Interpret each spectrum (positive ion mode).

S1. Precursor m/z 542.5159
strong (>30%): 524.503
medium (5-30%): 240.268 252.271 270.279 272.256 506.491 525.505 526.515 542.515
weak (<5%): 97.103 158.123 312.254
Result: Ion C33H68NO4+, likely [M+H]+ of C33H67NO4; structure open. Likely class: Sphingolipids. Confidence 0.97. Retention time: 497 s.
Peaks:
  542.515 C33H68NO4+ precursor
  524.503 C33H66NO3+ (loss of H2O)
  506.491 C33H64NO2+ (loss of 2 H2O)
  270.279 C17H36NO+
  240.268 C16H34N+

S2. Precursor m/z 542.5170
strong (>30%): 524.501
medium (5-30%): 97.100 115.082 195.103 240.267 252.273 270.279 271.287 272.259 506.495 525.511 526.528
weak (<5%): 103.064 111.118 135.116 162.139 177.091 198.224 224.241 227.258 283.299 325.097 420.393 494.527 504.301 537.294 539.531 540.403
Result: Ion C33H68NO4+, likely [M+H]+ of C33H67NO4; structure open. Confidence 0.93. Retention time: 498 s.
Peaks:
  524.501 C33H66NO3+ (loss of H2O)
  506.495 C33H64NO2+ (loss of 2 H2O)
  272.259 C16H34NO2+
  270.279 C17H36NO+
  240.267 C16H34N+

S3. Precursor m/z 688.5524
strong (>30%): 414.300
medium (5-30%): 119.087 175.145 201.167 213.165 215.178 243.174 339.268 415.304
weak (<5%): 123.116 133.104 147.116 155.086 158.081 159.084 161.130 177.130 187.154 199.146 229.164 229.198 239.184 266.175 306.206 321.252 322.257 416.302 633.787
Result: Ion C42H74NO6+, likely [M+H]+ of C42H73NO6; structure open. Likely class: Steroids and steroid derivatives. Confidence 0.91. Retention time: 502 s.
Possible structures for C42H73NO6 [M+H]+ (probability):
  CCCCCCCCCCCCCCCC(=O)OC1CCC2(C)C(CCC3C2CC(O)C2(C)C(C(C)CCC(=O)NCC(=O)O)CCC32)C1: 0.45
  something else: 0.55
Peaks:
  414.300 C26H40NO3+
  339.268 C24H35O+
  243.174 C17H23O+
  215.178 C16H23+
  213.165 C16H21+
  158.081 C7H12NO3+
  155.086 C12H11+
  147.116 C11H15+
  123.116 C9H15+

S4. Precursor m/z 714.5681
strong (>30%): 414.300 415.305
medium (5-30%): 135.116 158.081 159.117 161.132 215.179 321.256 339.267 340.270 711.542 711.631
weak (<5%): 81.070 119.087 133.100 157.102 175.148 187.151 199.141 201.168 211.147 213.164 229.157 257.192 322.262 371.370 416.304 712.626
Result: Ion C44H76NO6+, likely [M+H]+ of C44H75NO6; structure open. Confidence 0.90. Retention time: 507 s.
Possible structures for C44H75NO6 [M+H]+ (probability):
  CCCCCCCCC=CCCCCCCCC(=O)OC1CCC2(C)C(CCC3C2CC(O)C2(C)C(C(C)CCC(=O)NCC(=O)O)CCC32)C1 (in silico): 0.14
  something else: 0.86
Peaks:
  414.300 C26H40NO3+
  339.267 C24H35O+
  321.256 C24H33+
  215.179 C16H23+
  161.132 C12H17+
  159.117 C12H15+
  158.081 C7H12NO3+
  135.116 C10H15+

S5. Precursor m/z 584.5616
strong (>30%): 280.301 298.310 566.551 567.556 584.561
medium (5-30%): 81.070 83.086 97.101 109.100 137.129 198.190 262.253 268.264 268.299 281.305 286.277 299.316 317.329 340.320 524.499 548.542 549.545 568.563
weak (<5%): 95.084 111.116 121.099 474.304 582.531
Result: Ion C36H74NO4+, likely [M+H]+ of C36H73NO4; structure open. Confidence 0.97. Retention time: 522 s.
Peaks:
  584.561 C36H74NO4+ precursor
  566.551 C36H72NO3+ (loss of H2O)
  548.542 C36H70NO2+ (loss of 2 H2O)
  340.320 C21H42NO2+
  298.310 C19H40NO+
  280.301 C19H38N+
  268.299 C18H38N+
  268.264 C17H34NO+
  262.253 C18H32N+
  109.100 C8H13+
  97.101 C7H13+
  83.086 C6H11+
  81.070 C6H9+

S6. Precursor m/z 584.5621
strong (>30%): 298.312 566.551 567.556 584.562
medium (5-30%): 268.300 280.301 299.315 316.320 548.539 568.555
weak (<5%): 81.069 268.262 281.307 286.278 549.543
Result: Ion C36H74NO4+, likely [M+H]+ of C36H73NO4; structure open. Confidence 0.99. Retention time: 524 s.
Peaks:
  584.562 C36H74NO4+ precursor
  566.551 C36H72NO3+ (loss of H2O)
  548.539 C36H70NO2+ (loss of 2 H2O)
  316.320 C19H42NO2+
  298.312 C19H40NO+
  280.301 C19H38N+
  268.300 C18H38N+
  268.262 C17H34NO+

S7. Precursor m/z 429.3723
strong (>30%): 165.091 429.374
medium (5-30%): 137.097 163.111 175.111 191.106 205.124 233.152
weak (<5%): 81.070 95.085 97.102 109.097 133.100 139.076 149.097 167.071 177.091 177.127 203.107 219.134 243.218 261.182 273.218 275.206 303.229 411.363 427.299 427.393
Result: Composition C29H49O2+; not identified further. Likely class: Prenol lipids. Confidence 0.98. Retention time: 530 s.
Possible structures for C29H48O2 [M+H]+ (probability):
  Cc1c(C)c2c(c(C)c1O)CCC(C)(C=CCC(C)CCCC(C)CCCC(C)C)O2: 0.26
  something else: 0.74
Peaks:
  429.374 C29H49O2+ precursor
  411.363 C29H47O+ (loss of H2O)
  191.106 C12H15O2+
  177.091 C11H13O2+
  175.111 C12H15O+
  165.091 C10H13O2+
  163.111 C11H15O+
  139.076 C8H11O2+
  137.097 C9H13O+
  95.085 C7H11+
  81.070 C6H9+

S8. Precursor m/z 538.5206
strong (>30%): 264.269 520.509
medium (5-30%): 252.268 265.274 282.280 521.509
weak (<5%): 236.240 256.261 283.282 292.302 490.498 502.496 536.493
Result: Fragments are those of a ceramide. Mass fits Cer 18:1;O2/16:0, C34H67NO3, as [M+H]+. Retention time: 530 s.
Peaks:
  520.509 C34H66NO2+ (loss of H2O)
  502.496 C34H64NO+ (loss of 2 H2O)
  282.280 C18H36NO+
  264.269 C18H34N+
  252.268 C17H34N+

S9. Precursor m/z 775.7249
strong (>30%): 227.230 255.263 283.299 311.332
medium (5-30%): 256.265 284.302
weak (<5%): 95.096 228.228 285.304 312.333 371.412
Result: Not annotated. Retention time: 542 s.

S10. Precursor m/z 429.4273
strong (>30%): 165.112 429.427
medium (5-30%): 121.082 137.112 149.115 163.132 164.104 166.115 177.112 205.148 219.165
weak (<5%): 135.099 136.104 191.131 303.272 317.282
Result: Unknown. Retention time: 544 s.

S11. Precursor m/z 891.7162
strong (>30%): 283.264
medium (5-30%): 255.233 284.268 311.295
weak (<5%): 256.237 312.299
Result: No confident match or formula. Retention time: 555 s.

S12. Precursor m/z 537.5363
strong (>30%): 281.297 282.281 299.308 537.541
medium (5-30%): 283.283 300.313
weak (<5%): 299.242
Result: Unknown. Retention time: 564 s.

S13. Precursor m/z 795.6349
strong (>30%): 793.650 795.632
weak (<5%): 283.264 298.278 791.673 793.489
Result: No confident match or formula. Retention time: 598 s.

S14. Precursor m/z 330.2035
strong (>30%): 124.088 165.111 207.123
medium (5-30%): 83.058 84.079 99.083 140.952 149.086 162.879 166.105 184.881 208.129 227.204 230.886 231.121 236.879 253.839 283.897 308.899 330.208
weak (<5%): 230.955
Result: Unknown. Retention time: 610 s.

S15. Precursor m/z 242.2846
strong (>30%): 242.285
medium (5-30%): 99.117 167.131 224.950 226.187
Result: Composition C16H36N+; not identified further. Confidence 1.00. Retention time: 706 s.
Peaks:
  242.285 C16H36N+ precursor
  99.117 C7H15+

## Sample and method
Source: Homo sapiens
Instrument: maXis
Extract: 90% ethanol
Material: feces (swab extract)
Title: AMG 500 09202016
Keywords: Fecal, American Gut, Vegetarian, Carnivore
